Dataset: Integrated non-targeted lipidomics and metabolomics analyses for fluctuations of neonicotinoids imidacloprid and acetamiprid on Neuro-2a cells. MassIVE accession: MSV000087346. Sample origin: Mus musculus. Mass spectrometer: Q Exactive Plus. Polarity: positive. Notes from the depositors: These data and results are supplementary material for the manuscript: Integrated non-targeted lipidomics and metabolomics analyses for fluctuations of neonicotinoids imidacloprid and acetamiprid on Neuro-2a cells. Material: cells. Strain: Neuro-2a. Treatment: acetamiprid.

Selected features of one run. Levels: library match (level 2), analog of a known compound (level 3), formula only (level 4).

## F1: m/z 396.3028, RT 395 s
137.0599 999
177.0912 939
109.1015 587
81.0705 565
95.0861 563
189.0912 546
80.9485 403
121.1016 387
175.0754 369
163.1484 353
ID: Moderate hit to delta-Tocotrienol, CC(C)=CCCC(C)=CCCC(C)=CCCC1(C)CCc2cc(O)cc(C)c2O1; C27H40O2 as [M]+. The formula is firmer than the structure. Compound class: Lipids and lipid-like molecules / Prenol lipids.
Peaks: 189.0912: C12H13O2+; 177.0912: C11H13O2+; 175.0754: C11H11O2+; 137.0599: C8H9O2+; 121.1016: C9H13+; 109.1015: C8H13+; 95.0861: C7H11+; 81.0705: C6H9+

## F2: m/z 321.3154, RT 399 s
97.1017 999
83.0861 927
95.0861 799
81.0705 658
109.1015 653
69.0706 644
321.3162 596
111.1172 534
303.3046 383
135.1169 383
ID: Ion formula C22H41O+; adduct and structure open. Confidence 1.00.
Peaks: 321.3162: precursor; 303.3046: C22H39+ (loss of H2O); 135.1169: C10H15+; 111.1172: C8H15+; 109.1015: C8H13+; 97.1017: C7H13+; 95.0861: C7H11+; 83.0861: C6H11+; 81.0705: C6H9+; 69.0706: C5H9+

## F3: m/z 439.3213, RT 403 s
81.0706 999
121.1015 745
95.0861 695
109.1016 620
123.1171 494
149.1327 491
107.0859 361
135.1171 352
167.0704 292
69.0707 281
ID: Level 4: C29H43O3+.
Peaks: 167.0704: C9H11O3+; 149.1327: C11H17+; 135.1171: C10H15+; 123.1171: C9H15+; 121.1015: C9H13+; 109.1016: C8H13+; 107.0859: C8H11+; 95.0861: C7H11+; 81.0706: C6H9+; 69.0707: C5H9+

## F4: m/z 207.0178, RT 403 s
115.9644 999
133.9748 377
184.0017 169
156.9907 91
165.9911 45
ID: Not annotated.

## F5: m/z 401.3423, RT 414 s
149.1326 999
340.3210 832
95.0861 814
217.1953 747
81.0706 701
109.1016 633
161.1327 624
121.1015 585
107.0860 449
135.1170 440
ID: Ion formula C27H45O2+; adduct and structure open. Likely class: Steroids and steroid derivatives. Confidence 1.00.
Peaks: 217.1953: C16H25+; 161.1327: C12H17+; 149.1326: C11H17+; 135.1170: C10H15+; 121.1015: C9H13+; 109.1016: C8H13+; 107.0860: C8H11+; 95.0861: C7H11+; 81.0706: C6H9+
Candidates for C27H46O3 [M+H-H2O]+, with the chance of each: 3beta-Hydroxy-5beta-cholestan-26-oic acid, CC(CCCC(C)C1CCC2C3CCC4CC(O)CCC4(C)C3CCC12C)C(=O)O (26%); CC(CCCC(C)C1CCC2C3CCC4CCCC(O)C4(C)C3CCC12C)C(=O)O (4%); CCC1CC2C3CCC(C(C)CC(C)C(=O)O)C3(C)CCC2C2(C)CCC(O)CC12 (3%); none of these (67%)

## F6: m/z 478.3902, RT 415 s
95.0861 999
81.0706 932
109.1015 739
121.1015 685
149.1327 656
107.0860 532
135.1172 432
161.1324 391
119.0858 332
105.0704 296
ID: Ion C29H52NO4+, likely [M+NH4]+ of C29H48O4; structure open. Confidence 0.98.
Peaks: 161.1324: C12H17+; 149.1327: C11H17+; 135.1172: C10H15+; 121.1015: C9H13+; 119.0858: C9H11+; 109.1015: C8H13+; 107.0860: C8H11+; 105.0704: C8H9+; 95.0861: C7H11+; 81.0706: C6H9+

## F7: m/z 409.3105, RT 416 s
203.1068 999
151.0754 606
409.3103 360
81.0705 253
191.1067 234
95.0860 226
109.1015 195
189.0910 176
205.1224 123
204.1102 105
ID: Ion formula C28H41O2+; adduct and structure open. Likely class: Prenol lipids. Confidence 0.99.
Peaks: 409.3103: precursor; 205.1224: C13H17O2+; 203.1068: C13H15O2+; 191.1067: C12H15O2+; 189.0910: C12H13O2+; 151.0754: C9H11O2+; 109.1015: C8H13+; 95.0860: C7H11+; 81.0705: C6H9+
Candidates for C28H42O3 [M+H-H2O]+, with the chance of each: 13'-Hydroxy-gamma-tocotrienol, CC(=CCCC(C)=CCCC(C)=CCCC1(C)CCc2cc(O)c(C)c(C)c2O1)CO (12%); none of these (88%)

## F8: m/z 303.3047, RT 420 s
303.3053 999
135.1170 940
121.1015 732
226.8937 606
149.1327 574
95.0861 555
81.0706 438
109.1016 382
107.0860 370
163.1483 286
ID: Ion formula C22H39+; adduct and structure open. Confidence 0.98.
Peaks: 303.3053: precursor; 163.1483: C12H19+; 149.1327: C11H17+; 135.1170: C10H15+; 121.1015: C9H13+; 109.1016: C8H13+; 107.0860: C8H11+; 95.0861: C7H11+; 81.0706: C6H9+
Candidates for C22H40O [M+H-H2O]+, with the chance of each: 2-ethyl-3-[(2Z,5Z)-octadeca-2,5-dienyl]oxirane, CCCCCCCCCCCCC=CCC=CCC1OC1CC (5%); CCC=CCC=CCC=CC(O)CCCCCCCCCCC (in silico) (3%); 2-dodecyl-3-[(2Z,5Z)-octa-2,5-dienyl]oxirane, CCC=CCC=CCC1OC1CCCCCCCCCCCC (3%); none of these (89%)

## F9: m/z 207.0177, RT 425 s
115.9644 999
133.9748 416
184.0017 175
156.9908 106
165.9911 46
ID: Not annotated.

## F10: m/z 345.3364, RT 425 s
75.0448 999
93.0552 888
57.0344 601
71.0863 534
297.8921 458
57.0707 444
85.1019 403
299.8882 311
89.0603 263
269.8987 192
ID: Lipid MG O-18:0 (C21H44O3, [M+H]+); chains and positions are not fixed. Confidence 0.99.
Peaks: 93.0552: C3H9O3+; 85.1019: C6H13+; 75.0448: C3H7O2+; 71.0863: C5H11+; 57.0707: C4H9+; 57.0344: C3H5O+

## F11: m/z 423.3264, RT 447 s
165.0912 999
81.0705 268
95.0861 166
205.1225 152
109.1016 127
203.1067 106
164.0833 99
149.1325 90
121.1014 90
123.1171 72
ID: Ion formula C29H43O2+; adduct and structure open. Likely class: Prenol lipids. Confidence 1.00.
Peaks: 205.1225: C13H17O2+; 203.1067: C13H15O2+; 165.0912: C10H13O2+; 149.1325: C11H17+; 123.1171: C9H15+; 121.1014: C9H13+; 109.1016: C8H13+; 95.0861: C7H11+; 81.0705: C6H9+
Candidates, with the chance of each: Vatiquinone, CC(C)=CCCC(C)=CCCC(C)=CCCC(C)(O)CCC1=C(C)C(=O)C(C)=C(C)C1=O as [M+H-H2O]+ (30%); CC(C)=CCCC(C)=CC=CC(C)=CCCC1(C)CCc2c(C)c(O)c(C)c(C)c2O1 as [M+H]+ (10%); none of these (60%)

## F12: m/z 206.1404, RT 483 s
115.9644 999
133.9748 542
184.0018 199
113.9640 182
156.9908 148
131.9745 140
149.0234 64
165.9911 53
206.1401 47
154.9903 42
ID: Unknown.
